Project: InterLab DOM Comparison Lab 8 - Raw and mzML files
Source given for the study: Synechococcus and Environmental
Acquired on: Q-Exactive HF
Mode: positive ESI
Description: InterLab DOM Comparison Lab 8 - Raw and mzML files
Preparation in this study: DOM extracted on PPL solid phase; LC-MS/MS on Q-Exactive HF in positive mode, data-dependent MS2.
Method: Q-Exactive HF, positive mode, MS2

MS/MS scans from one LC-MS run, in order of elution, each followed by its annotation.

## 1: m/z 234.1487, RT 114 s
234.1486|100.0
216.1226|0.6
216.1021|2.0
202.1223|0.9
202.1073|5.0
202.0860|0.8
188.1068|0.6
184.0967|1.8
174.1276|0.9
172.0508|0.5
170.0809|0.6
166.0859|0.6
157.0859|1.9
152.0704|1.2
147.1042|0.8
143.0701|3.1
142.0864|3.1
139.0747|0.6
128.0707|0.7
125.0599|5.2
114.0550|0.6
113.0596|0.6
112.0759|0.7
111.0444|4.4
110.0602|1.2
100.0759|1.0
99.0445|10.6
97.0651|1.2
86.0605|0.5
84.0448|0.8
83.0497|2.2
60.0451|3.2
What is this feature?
Composition C14H20NO2+; not identified further.
Peak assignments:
  60.0451: C2H6NO+
  83.0497: C5H7O+
  84.0448: C4H6NO+
  86.0605: C4H8NO+
  97.0651: C6H9O+
  99.0445: C5H7O2+
  100.0759: C5H10NO+
  110.0602: C6H8NO+
  111.0444: C6H7O2+
  112.0759: C6H10NO+
  113.0596: C6H9O2+
  114.0550: C5H8NO2+
  125.0599: C7H9O2+
  128.0707: C6H10NO2+
  139.0747: C8H11O2+ loss of C6H9N
  142.0864: C7H12NO2+ loss of C7H8
  152.0704: C8H10NO2+ loss of C6H10
  166.0859: C9H12NO2+ loss of C5H8
  174.1276: C12H16N+ loss of C2H4O2
  188.1068: C12H14NO+ loss of C2H6O
  202.1223: C13H16NO+ loss of CH4O
  234.1486: C14H20NO2+ precursor

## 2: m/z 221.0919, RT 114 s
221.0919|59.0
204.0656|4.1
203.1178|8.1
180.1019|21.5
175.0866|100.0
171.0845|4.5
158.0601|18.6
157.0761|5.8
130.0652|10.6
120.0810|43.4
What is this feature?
Likely formula C11H12N2O3 ([M+H]+, ion C11H13N2O3+).
Ranked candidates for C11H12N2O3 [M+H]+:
  Oxindolylalanine, NC(CC1C(=O)Nc2ccccc21)C(=O)O (42%)
  5-hydroxy-l-tryptophan, NC(Cc1c[nH]c2ccc(O)cc12)C(=O)O (21%)
  none of these (37%)
Peak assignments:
  120.0810: C8H10N+
  130.0652: C9H8N+ loss of C2H5NO3
  157.0761: C10H9N2+ loss of CH2O2 + H2O
  158.0601: C10H8NO+ loss of CH5NO2
  175.0866: C10H11N2O+ loss of CH2O2
  204.0656: C11H10NO3+ loss of NH3
  221.0919: C11H13N2O3+ precursor

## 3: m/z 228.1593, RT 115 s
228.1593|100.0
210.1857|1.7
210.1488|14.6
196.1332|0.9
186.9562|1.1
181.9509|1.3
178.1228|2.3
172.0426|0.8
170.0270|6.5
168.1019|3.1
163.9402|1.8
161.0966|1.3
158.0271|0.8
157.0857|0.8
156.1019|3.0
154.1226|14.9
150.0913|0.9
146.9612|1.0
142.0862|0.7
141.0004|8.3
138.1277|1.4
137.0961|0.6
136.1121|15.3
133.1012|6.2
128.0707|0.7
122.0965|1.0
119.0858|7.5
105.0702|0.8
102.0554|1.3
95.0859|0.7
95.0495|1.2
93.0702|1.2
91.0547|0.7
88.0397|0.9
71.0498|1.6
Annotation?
Likely formula C12H21NO3 ([M+H]+, ion C12H22NO3+).
Peak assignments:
  71.0498: C4H7O+
  88.0397: C3H6NO2+
  91.0547: C7H7+
  93.0702: C7H9+
  95.0495: C6H7O+
  95.0859: C7H11+
  102.0554: C4H8NO2+
  105.0702: C8H9+
  119.0858: C9H11+
  122.0965: C8H12N+
  128.0707: C6H10NO2+
  133.1012: C10H13+ loss of C2H9NO3
  136.1121: C9H14N+ loss of C3H8O3
  137.0961: C9H13O+ loss of C3H9NO2
  138.1277: C9H16N+ loss of C3H6O3
  142.0862: C7H12NO2+ loss of C5H10O
  150.0913: C9H12NO+ loss of C3H10O2
  154.1226: C9H16NO+ loss of C3H6O2
  156.1019: C8H14NO2+ loss of C4H8O
  157.0857: C8H13O3+ loss of C4H9N
  161.0966: C11H13O+ loss of CH9NO2
  168.1019: C9H14NO2+ loss of C3H8O
  178.1228: C11H16NO+ loss of CH6O2
  196.1332: C11H18NO2+ loss of CH4O
  210.1488: C12H20NO2+ loss of H2O
  228.1593: C12H22NO3+ precursor

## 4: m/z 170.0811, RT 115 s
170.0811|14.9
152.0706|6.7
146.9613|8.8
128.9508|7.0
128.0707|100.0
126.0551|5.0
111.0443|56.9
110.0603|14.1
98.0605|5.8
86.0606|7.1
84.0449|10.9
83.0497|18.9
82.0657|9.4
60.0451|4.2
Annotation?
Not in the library, but it fragments like 2-Acetamidophenol (CC(=O)Nc1ccccc1O) offset by +18.0106 = +H2O. That gives C8H12NO3+. Suggests water added: a hydrated form, or a less dehydrated ion of the same compound. The link is tentative.
Peak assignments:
  82.0657: C5H8N+ loss of C3H4O3
  83.0497: C5H7O+ loss of C3H5NO2
  98.0605: C5H8NO+ loss of C3H4O2
  110.0603: C6H8NO+ loss of C2H4O2
  111.0443: C6H7O2+ loss of C2H5NO
  128.0707: C6H10NO2+ loss of C2H2O
  152.0706: C8H10NO2+ loss of H2O
  170.0811: C8H12NO3+ precursor

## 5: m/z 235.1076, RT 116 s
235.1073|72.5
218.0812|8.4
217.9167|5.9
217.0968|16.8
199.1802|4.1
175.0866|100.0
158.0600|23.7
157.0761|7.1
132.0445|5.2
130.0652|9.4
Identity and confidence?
Likely formula C12H14N2O3 ([M+H]+, ion C12H15N2O3+).
Ranked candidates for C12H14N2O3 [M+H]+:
  COC(=O)C(N)CC1C(=O)Nc2ccccc21 (in silico) (15%)
  COC(=O)CC1c2ccccc2NC(=O)C1N (5%)
  COC(=O)C1CC2c3ccccc3NOC2N1 (5%)
  COC(=O)C1CC2(O)c3ccccc3NC2N1 (5%)
  none of these (70%)
Peak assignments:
  130.0652: C9H8N+
  132.0445: C8H6NO+
  157.0761: C10H9N2+ loss of C2H6O3
  158.0600: C10H8NO+ loss of C2H7NO2
  175.0866: C10H11N2O+ loss of C2H4O2
  217.0968: C12H13N2O2+ loss of H2O
  218.0812: C12H12NO3+ loss of NH3
  235.1073: C12H15N2O3+ precursor
